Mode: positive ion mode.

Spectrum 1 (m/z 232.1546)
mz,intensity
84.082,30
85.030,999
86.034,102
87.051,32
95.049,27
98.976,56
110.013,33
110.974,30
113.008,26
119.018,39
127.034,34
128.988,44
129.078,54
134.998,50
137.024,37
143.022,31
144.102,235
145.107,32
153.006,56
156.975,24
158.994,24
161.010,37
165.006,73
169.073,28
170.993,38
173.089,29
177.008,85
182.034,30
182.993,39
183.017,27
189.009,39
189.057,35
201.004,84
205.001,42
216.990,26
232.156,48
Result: Ion formula C11H22NO4+; adduct and structure open. Estimated probability 1.00. It comes off at 43 s.
Fragment ions: 85.030 = C4H5O2+ (C7H17NO2 lost); 144.102 = C7H14NO2+ (C4H8O2 lost); 232.156 = precursor

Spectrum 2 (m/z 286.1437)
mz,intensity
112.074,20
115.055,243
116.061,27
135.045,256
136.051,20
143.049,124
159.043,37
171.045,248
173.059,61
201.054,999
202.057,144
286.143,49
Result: Piperine, C17H19NO3, [M+H]+, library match (level 2). SMILES O=C(C=CC=Cc1ccc2c(c1)OCO2)N1CCCCC1. Class: Alkaloids and derivatives. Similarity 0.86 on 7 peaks. It comes off at 331 s.
Fragment ions: 115.055 = C9H7+ (C8H13NO3 lost); 135.045 = C8H7O2+ (C9H13NO lost); 143.049 = C10H7O+ (C7H13NO2 lost); 171.045 = C11H7O2+ (C6H13NO lost); 286.143 = precursor

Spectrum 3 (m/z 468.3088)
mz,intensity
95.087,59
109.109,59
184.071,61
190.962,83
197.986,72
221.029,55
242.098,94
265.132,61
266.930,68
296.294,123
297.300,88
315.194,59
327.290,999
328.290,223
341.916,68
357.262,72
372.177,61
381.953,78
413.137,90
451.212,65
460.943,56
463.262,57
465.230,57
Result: Ion formula C22H47NO7P+; adduct and structure open. Class: Glycerophospholipids. Estimated probability 0.97. It comes off at 404 s.
Fragment ions: 315.194 = C13H32O6P+ (C9H15NO lost); 327.290 = C20H39O3+ (C2H8NO4P lost)

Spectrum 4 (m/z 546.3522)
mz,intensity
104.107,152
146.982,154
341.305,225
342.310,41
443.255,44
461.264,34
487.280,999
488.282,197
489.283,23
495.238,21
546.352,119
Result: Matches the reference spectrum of LPC 18:0: C26H54NO7P, ion [M+Na]+. Compound class: lysophosphatidylcholine. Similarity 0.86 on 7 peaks. It comes off at 430 s.
Fragment ions: 104.107 = C5H14NO+; 146.982 = C2H5NaO4P+; 341.305 = C21H41O3+; 443.255 = C21H41NaO6P+ (C5H13NO lost); 487.280 = C23H45NaO7P+ (C3H9N lost); 546.352 = precursor

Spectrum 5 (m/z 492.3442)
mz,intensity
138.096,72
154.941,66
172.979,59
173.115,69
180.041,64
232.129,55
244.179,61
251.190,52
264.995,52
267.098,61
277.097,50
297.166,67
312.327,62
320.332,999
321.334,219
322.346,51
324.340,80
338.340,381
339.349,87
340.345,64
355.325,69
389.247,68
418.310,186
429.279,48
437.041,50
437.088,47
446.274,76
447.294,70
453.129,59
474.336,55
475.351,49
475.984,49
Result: Ion formula C25H51NO6P+; adduct and structure open. Class: Glycerophospholipids. Estimated probability 0.95. It comes off at 444 s.
Fragment ions: 312.327 = C20H42NO+ (C5H9O5P lost); 320.332 = C22H42N+ (C3H9O6P lost); 389.247 = C20H38O5P+ (C5H13NO lost); 418.310 = C22H45NO4P+ (C3H6O2 lost); 429.279 = C23H42O5P+ (C2H9NO lost); 474.336 = C25H49NO5P+ (H2O lost)

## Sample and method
Organism: Homo sapiens
Acquired on: maXis
Study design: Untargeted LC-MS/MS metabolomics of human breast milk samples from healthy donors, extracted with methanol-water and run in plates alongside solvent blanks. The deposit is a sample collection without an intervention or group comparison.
Extract: methanol-water (4:1)
Method: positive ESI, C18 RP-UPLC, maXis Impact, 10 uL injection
Clinical group: healthy
Material: breast milk
Accession: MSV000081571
